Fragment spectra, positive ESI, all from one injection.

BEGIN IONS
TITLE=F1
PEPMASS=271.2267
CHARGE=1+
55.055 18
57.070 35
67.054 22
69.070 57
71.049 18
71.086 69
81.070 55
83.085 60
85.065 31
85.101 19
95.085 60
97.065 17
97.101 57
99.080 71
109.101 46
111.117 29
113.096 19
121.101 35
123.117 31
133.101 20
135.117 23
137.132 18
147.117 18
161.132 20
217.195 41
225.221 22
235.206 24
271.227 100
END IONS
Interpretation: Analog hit: 8-hydroxy-8-(3-octyloxiran-2-yl)octanoic acid | CCCCCCCCC1OC1C(O)CCCCCCC(=O)O | [M+H-H2O]+ | delta -26.0157 | -C2H2. Ion formula C16H31O3+. Treat the relationship as a lead only. Retention 6.6 min.
Peaks: 55.055: C4H7+; 57.070: C4H9+; 67.054: C5H7+; 69.070: C5H9+; 71.049: C4H7O+; 71.086: C5H11+; 81.070: C6H9+ loss of C10H22O3; 83.085: C6H11+ loss of C10H20O3; 85.065: C5H9O+ loss of C11H22O2; 85.101: C6H13+ loss of C10H18O3; 95.085: C7H11+ loss of C9H20O3; 97.065: C6H9O+ loss of C10H22O2; 97.101: C7H13+ loss of C9H18O3; 99.080: C6H11O+ loss of C10H20O2; 109.101: C8H13+ loss of C8H18O3; 111.117: C8H15+ loss of C8H16O3; 121.101: C9H13+ loss of C7H18O3; 123.117: C9H15+ loss of C7H16O3; 133.101: C10H13+ loss of C6H18O3; 135.117: C10H15+ loss of C6H16O3; 137.132: C10H17+ loss of C6H14O3; 147.117: C11H15+ loss of C5H16O3; 217.195: C16H25+ loss of 3 H2O; 225.221: C15H29O+ loss of CH2O2; 235.206: C16H27O+ loss of 2 H2O; 271.227: C16H31O3+ precursor

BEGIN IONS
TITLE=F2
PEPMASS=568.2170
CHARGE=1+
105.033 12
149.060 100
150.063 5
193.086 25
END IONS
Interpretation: Likely formula C30H30O10 ([M+NH4]+, ion C30H34NO10+). Retention 6.7 min.
Structure candidates for C30H30O10 [M+NH4]+, most likely first: O=C(OCCOCCOC(=O)c1ccccc1C(=O)OCCOCCOC(=O)c1ccccc1)c1ccccc1 (in silico) 19%; not listed 81%
Peaks: 105.033: C7H5O+; 149.060: C9H9O2+; 193.086: C11H13O3+

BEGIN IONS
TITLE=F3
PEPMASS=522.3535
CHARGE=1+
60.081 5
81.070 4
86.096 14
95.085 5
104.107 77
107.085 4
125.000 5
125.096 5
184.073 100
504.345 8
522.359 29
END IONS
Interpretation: Fragments are those of a lysophosphatidylcholine. Mass fits LPC 18:1, C26H52NO7P, as [M+H]+. Retention 6.6 min.
Peaks: 60.081: C3H10N+; 81.070: C6H9+; 86.096: C5H12N+; 95.085: C7H11+; 104.107: C5H14NO+; 107.085: C8H11+; 125.000: C2H6O4P+; 125.096: C8H13O+; 184.073: C5H15NO4P+; 504.345: C26H51NO6P+ loss of H2O; 522.359: C26H53NO7P+ precursor

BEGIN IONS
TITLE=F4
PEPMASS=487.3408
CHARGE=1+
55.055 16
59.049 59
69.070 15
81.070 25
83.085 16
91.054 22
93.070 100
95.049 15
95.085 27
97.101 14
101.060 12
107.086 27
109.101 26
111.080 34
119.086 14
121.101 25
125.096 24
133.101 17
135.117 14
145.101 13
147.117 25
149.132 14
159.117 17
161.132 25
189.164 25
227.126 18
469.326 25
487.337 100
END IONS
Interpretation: No annotation. Retention 6.6 min.

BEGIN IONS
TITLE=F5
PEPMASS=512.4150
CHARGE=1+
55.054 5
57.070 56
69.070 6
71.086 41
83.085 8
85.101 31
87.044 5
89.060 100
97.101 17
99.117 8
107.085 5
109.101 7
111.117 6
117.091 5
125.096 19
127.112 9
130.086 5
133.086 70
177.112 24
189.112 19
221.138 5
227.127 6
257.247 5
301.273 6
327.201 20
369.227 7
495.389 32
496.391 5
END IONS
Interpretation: Composition C26H58NO8+; not identified further. Likely class: Organooxygen compounds. Retention 6.9 min.
Peaks: 55.054: C4H7+; 57.070: C4H9+; 69.070: C5H9+; 71.086: C5H11+; 83.085: C6H11+; 85.101: C6H13+; 87.044: C4H7O2+; 89.060: C4H9O2+; 97.101: C7H13+; 99.117: C7H15+; 107.085: C8H11+; 109.101: C8H13+; 111.117: C8H15+; 117.091: C6H13O2+; 125.096: C8H13O+; 127.112: C8H15O+; 133.086: C6H13O3+; 177.112: C8H17O4+; 189.112: C9H17O4+; 221.138: C10H21O5+; 227.127: C12H19O4+; 257.247: C16H33O2+; 327.201: C14H31O8+ loss of C12H27N; 495.389: C26H55O8+ loss of NH3

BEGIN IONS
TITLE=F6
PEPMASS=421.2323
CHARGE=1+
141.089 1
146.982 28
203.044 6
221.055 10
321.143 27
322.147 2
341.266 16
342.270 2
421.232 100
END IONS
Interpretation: Likely formula C18H39O7P ([M+Na]+, ion C18H39NaO7P+). Likely class: Organic phosphoric acids and derivatives. Retention 6.8 min.
Structure candidates for C18H39O7P [M+Na]+, most likely first: Tri(butoxyethyl)phosphate, CCCCOCCOP(=O)(OCCOCCCC)OCCOCCCC 17%; not listed 83%
Peaks: 141.089: C6H14NaO2+; 146.982: C2H5NaO4P+; 203.044: C6H13NaO4P+; 221.055: C6H15NaO5P+; 321.143: C12H27NaO6P+ loss of C6H12O; 341.266: C18H38NaO4+ loss of HPO3; 421.232: C18H39NaO7P+ precursor

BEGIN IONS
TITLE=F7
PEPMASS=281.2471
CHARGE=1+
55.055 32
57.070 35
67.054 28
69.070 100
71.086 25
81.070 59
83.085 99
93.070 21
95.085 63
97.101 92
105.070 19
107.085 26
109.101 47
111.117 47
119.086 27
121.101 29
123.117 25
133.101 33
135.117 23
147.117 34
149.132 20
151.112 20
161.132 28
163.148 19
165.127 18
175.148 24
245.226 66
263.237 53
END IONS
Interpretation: Composition C18H33O2+; not identified further. Likely class: Fatty Acyls. Retention 6.7 min.
Peaks: 55.055: C4H7+; 57.070: C4H9+; 67.054: C5H7+; 69.070: C5H9+; 71.086: C5H11+; 81.070: C6H9+; 83.085: C6H11+ loss of C12H22O2; 93.070: C7H9+ loss of C11H24O2; 95.085: C7H11+ loss of C11H22O2; 97.101: C7H13+ loss of C11H20O2; 105.070: C8H9+ loss of C10H24O2; 107.085: C8H11+ loss of C10H22O2; 109.101: C8H13+ loss of C10H20O2; 111.117: C8H15+ loss of C10H18O2; 119.086: C9H11+ loss of C9H22O2; 121.101: C9H13+ loss of C9H20O2; 123.117: C9H15+ loss of C9H18O2; 133.101: C10H13+ loss of C8H20O2; 135.117: C10H15+ loss of C8H18O2; 147.117: C11H15+ loss of C7H18O2; 149.132: C11H17+ loss of C7H16O2; 151.112: C10H15O+ loss of C8H18O; 163.148: C12H19+ loss of C6H14O2; 165.127: C11H17O+ loss of C7H16O; 245.226: C18H29+ loss of 2 H2O; 263.237: C18H31O+ loss of H2O

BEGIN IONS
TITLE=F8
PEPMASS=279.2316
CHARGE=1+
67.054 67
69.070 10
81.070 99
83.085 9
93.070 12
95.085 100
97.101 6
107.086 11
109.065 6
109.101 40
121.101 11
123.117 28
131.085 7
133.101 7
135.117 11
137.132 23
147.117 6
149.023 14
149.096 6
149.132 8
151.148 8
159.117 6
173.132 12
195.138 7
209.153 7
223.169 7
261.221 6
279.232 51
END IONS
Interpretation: Composition C18H31O2+; not identified further. Likely class: Fatty Acyls. Retention 6.6 min.
Peaks: 67.054: C5H7+; 69.070: C5H9+; 81.070: C6H9+ loss of C12H22O2; 83.085: C6H11+ loss of C12H20O2; 93.070: C7H9+ loss of C11H22O2; 95.085: C7H11+ loss of C11H20O2; 97.101: C7H13+ loss of C11H18O2; 107.086: C8H11+ loss of C10H20O2; 109.065: C7H9O+ loss of C11H22O; 109.101: C8H13+ loss of C10H18O2; 121.101: C9H13+ loss of C9H18O2; 123.117: C9H15+ loss of C9H16O2; 131.085: C10H11+ loss of C8H20O2; 133.101: C10H13+ loss of C8H18O2; 135.117: C10H15+ loss of C8H16O2; 137.132: C10H17+ loss of C8H14O2; 147.117: C11H15+ loss of C7H16O2; 149.096: C10H13O+ loss of C8H18O; 149.132: C11H17+ loss of C7H14O2; 151.148: C11H19+ loss of C7H12O2; 195.138: C12H19O2+ loss of C6H12; 209.153: C13H21O2+ loss of C5H10; 223.169: C14H23O2+ loss of C4H8; 261.221: C18H29O+ loss of H2O; 279.232: C18H31O2+ precursor

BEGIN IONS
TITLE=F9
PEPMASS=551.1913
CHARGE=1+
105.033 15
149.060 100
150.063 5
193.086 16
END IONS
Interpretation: Composition C30H31O10+; not identified further. Likely class: Benzene and substituted derivatives. Retention 6.7 min.
Peaks: 105.033: C7H5O+; 149.060: C9H9O2+; 193.086: C11H13O3+

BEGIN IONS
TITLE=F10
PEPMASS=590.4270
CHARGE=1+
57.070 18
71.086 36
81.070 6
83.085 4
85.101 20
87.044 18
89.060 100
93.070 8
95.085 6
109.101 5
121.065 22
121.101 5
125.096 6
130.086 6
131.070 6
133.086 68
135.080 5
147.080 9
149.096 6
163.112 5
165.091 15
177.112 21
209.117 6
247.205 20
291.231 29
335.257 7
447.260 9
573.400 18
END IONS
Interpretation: Best ion formula, uncertain: C31H60NO9+. Retention 7.1 min.
Peaks: 57.070: C4H9+; 71.086: C5H11+; 81.070: C6H9+; 83.085: C6H11+; 85.101: C6H13+; 87.044: C4H7O2+; 93.070: C7H9+; 95.085: C7H11+; 109.101: C8H13+; 121.065: C8H9O+; 121.101: C9H13+; 125.096: C8H13O+; 131.070: C6H11O3+; 135.080: C9H11O+; 147.080: C10H11O+; 149.096: C10H13O+; 163.112: C11H15O+; 165.091: C10H13O2+; 209.117: C12H17O3+; 247.205: C17H27O+; 291.231: C19H31O2+; 447.260: C22H39O9+ loss of C9H21N; 573.400: C31H57O9+ loss of NH3

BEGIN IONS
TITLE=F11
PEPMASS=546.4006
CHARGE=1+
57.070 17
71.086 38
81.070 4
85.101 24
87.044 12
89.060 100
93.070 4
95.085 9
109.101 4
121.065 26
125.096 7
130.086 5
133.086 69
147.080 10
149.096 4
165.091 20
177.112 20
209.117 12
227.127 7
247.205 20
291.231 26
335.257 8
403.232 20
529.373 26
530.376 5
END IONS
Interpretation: Composition C29H56NO8+; not identified further. Likely class: Benzene and substituted derivatives. Retention 7.1 min.
Peaks: 57.070: C4H9+; 71.086: C5H11+; 81.070: C6H9+; 85.101: C6H13+; 87.044: C4H7O2+; 93.070: C7H9+; 95.085: C7H11+; 109.101: C8H13+; 121.065: C8H9O+; 125.096: C8H13O+; 147.080: C10H11O+; 149.096: C10H13O+; 165.091: C10H13O2+; 209.117: C12H17O3+; 227.127: C12H19O4+; 247.205: C17H27O+; 291.231: C19H31O2+; 403.232: C20H35O8+ loss of C9H21N; 529.373: C29H53O8+ loss of NH3

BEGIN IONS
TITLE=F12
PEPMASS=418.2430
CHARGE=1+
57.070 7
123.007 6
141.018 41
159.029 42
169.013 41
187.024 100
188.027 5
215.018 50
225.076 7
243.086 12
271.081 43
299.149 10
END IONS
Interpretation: Likely formula C20H32O8 ([M+NH4]+, ion C20H36NO8+). Likely class: Carboxylic acids and derivatives. Retention 7.0 min.
Peaks: 57.070: C4H9+; 141.018: C6H5O4+; 159.029: C6H7O5+; 169.013: C7H5O5+; 187.024: C7H7O6+; 215.018: C8H7O7+; 225.076: C11H13O5+ loss of C9H23NO3; 243.086: C11H15O6+ loss of C9H21NO2; 299.149: C15H23O6+ loss of C5H13NO2

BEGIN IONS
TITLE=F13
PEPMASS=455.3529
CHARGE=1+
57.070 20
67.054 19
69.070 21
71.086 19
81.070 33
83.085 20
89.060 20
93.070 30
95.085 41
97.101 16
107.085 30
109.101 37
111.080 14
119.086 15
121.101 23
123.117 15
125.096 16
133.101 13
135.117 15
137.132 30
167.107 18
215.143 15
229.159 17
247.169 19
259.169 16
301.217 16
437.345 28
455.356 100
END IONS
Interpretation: Unknown. Retention 6.7 min.

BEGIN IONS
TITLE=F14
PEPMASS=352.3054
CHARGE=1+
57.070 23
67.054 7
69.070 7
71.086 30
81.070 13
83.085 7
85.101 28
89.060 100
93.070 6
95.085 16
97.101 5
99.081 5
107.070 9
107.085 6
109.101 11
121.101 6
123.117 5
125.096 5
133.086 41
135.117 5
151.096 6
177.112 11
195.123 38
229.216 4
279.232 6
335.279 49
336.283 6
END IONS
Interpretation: Likely formula C18H38O5 ([M+NH4]+, ion C18H42NO5+). Likely class: Organooxygen compounds. Retention 6.5 min.
Structure candidates for C18H38O5 [M+NH4]+, most likely first: 2-[2-[2-(2-decoxyethoxy)ethoxy]ethoxy]ethanol, CCCCCCCCCCOCCOCCOCCOCCO 37%; 2-[2-[2-[2-(8-methylnonoxy)ethoxy]ethoxy]ethoxy]ethanol, CC(C)CCCCCCCOCCOCCOCCOCCO 5%; not listed 58%
Peaks: 57.070: C4H9+; 67.054: C5H7+; 69.070: C5H9+; 71.086: C5H11+; 81.070: C6H9+; 83.085: C6H11+; 85.101: C6H13+; 93.070: C7H9+; 95.085: C7H11+; 97.101: C7H13+; 99.081: C6H11O+; 107.070: C4H11O3+; 107.085: C8H11+; 109.101: C8H13+; 121.101: C9H13+; 123.117: C9H15+; 125.096: C8H13O+; 135.117: C10H15+; 151.096: C6H15O4+; 195.123: C8H19O5+ loss of C10H23N; 335.279: C18H39O5+ loss of NH3

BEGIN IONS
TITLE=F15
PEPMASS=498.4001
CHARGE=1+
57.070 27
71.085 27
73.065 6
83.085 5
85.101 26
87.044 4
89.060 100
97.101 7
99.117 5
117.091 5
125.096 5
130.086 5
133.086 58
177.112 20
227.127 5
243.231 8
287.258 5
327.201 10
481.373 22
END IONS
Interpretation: Likely formula C25H52O8 ([M+NH4]+, ion C25H56NO8+). Retention 6.9 min.
Structure candidates for C25H52O8 [M+NH4]+, most likely first: CCCCCCCCCCCOCCOCCOCCOCCOCCOCCOCCO 47%; not listed 53%
Peaks: 57.070: C4H9+; 71.085: C5H11+; 73.065: C4H9O+; 83.085: C6H11+; 85.101: C6H13+; 87.044: C4H7O2+; 89.060: C4H9O2+; 97.101: C7H13+; 99.117: C7H15+; 117.091: C6H13O2+; 125.096: C8H13O+; 133.086: C6H13O3+; 177.112: C8H17O4+; 227.127: C12H19O4+; 243.231: C15H31O2+; 327.201: C14H31O8+ loss of C11H25N; 481.373: C25H53O8+ loss of NH3

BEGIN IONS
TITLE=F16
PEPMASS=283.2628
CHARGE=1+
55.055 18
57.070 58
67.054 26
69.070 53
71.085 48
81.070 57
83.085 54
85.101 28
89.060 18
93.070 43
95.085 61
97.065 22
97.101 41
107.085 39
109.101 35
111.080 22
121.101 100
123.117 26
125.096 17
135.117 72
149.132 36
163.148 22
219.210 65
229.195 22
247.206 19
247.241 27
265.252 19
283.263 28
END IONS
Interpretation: C18H34O2, seen as [M+H]+: FA 18:1. Retention 7.0 min.
Peaks: 55.055: C4H7+; 57.070: C4H9+; 67.054: C5H7+; 69.070: C5H9+; 71.085: C5H11+; 81.070: C6H9+; 83.085: C6H11+; 85.101: C6H13+ loss of C12H22O2; 93.070: C7H9+ loss of C11H26O2; 95.085: C7H11+ loss of C11H24O2; 97.065: C6H9O+ loss of C12H26O; 97.101: C7H13+ loss of C11H22O2; 107.085: C8H11+ loss of C10H24O2; 109.101: C8H13+ loss of C10H22O2; 111.080: C7H11O+ loss of C11H24O; 121.101: C9H13+ loss of C9H22O2; 123.117: C9H15+ loss of C9H20O2; 125.096: C8H13O+ loss of C10H22O; 135.117: C10H15+ loss of C8H20O2; 149.132: C11H17+ loss of C7H18O2; 219.210: C16H27+ loss of C2H8O2; 247.241: C18H31+ loss of 2 H2O; 265.252: C18H33O+ loss of H2O; 283.263: C18H35O2+ precursor

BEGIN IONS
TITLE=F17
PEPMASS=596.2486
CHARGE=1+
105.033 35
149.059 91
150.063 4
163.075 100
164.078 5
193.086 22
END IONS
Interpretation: Likely formula C32H34O10 ([M+NH4]+, ion C32H38NO10+). Retention 7.2 min.
Peaks: 105.033: C7H5O+; 149.059: C9H9O2+; 163.075: C10H11O2+; 193.086: C11H13O3+

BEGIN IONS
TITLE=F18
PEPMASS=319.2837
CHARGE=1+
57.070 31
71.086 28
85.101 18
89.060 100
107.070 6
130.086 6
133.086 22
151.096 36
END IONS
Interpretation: C18H38O4, seen as [M+H]+. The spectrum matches Triethylene Glycol Monododecyl Ether, C(C)CCCCCCCCCCOCCOCCOCCO (MSI level 2). The spectrum does not place double bonds or branches. Retention 6.7 min.
Peaks: 57.070: C4H9+; 71.086: C5H11+; 85.101: C6H13+; 107.070: C4H11O3+; 151.096: C6H15O4+ loss of C12H24

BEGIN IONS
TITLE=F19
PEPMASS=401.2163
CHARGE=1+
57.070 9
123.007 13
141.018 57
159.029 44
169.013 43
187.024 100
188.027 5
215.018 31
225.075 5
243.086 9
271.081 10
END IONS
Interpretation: Likely formula C20H32O8 ([M+H]+, ion C20H33O8+). Likely class: Carboxylic acids and derivatives. Retention 7.0 min.
Peaks: 57.070: C4H9+; 141.018: C6H5O4+; 159.029: C6H7O5+; 169.013: C7H5O5+; 187.024: C7H7O6+; 215.018: C8H7O7+ loss of C12H26O; 225.075: C11H13O5+ loss of C9H20O3; 243.086: C11H15O6+ loss of C9H18O2; 271.081: C12H15O7+ loss of C8H18O

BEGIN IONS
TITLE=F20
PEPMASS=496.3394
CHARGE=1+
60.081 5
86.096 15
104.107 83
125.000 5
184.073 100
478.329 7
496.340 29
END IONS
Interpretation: [M+H]+ of LPC 16:0, C24H50NO7P (rule-based lipid annotation). Retention 6.5 min.
Peaks: 60.081: C3H10N+; 86.096: C5H12N+; 104.107: C5H14NO+; 125.000: C2H6O4P+; 184.073: C5H15NO4P+; 478.329: C24H49NO6P+ loss of H2O; 496.340: C24H51NO7P+ precursor

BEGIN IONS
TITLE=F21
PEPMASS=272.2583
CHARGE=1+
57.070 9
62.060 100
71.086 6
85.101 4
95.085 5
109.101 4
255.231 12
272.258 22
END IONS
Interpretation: Neutral formula C16H33NO2 ([M+H]+); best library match Myristoyl Ethanolamide, SMILES CCCCCCCCCCCCCC(=O)NCCO. In shorthand, NAE 14:0. Chain, branch and double-bond positions are not determined. Retention 6.7 min.
Peaks: 57.070: C4H9+; 62.060: C2H8NO+; 71.086: C5H11+; 85.101: C6H13+ loss of C10H21NO2; 95.085: C7H11+ loss of C9H23NO2; 272.258: C16H34NO2+ precursor

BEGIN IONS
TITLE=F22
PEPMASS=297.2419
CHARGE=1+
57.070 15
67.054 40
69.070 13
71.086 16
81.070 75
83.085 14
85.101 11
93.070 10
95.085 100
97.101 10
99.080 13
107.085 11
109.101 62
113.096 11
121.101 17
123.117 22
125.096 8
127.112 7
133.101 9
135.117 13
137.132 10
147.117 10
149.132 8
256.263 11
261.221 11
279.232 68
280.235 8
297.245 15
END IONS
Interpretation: Composition C18H33O3+; not identified further. Retention 6.9 min.
Peaks: 57.070: C4H9+; 67.054: C5H7+; 69.070: C5H9+; 71.086: C5H11+; 81.070: C6H9+; 83.085: C6H11+; 85.101: C6H13+; 93.070: C7H9+; 95.085: C7H11+; 97.101: C7H13+; 99.080: C6H11O+ loss of C12H22O2; 107.085: C8H11+ loss of C10H22O3; 109.101: C8H13+ loss of C10H20O3; 113.096: C7H13O+ loss of C11H20O2; 121.101: C9H13+ loss of C9H20O3; 123.117: C9H15+ loss of C9H18O3; 125.096: C8H13O+ loss of C10H20O2; 127.112: C8H15O+ loss of C10H18O2; 133.101: C10H13+ loss of C8H20O3; 135.117: C10H15+ loss of C8H18O3; 137.132: C10H17+ loss of C8H16O3; 147.117: C11H15+ loss of C7H18O3; 149.132: C11H17+ loss of C7H16O3; 261.221: C18H29O+ loss of 2 H2O; 279.232: C18H31O2+ loss of H2O; 297.245: C18H33O3+ precursor

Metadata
Source given for the study: built environment
Acquired on: Q Exactive
Preparation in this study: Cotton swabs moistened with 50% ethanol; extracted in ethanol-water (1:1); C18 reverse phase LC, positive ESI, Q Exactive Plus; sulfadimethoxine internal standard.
Extract: 50% ethanol
Material: metal surface swab
Surface location: elevator_DoorClose
Setting: teaching building
Method: C18 positive ESI Q Exactive Plus
Study: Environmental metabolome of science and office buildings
Keywords: built environment
Accession: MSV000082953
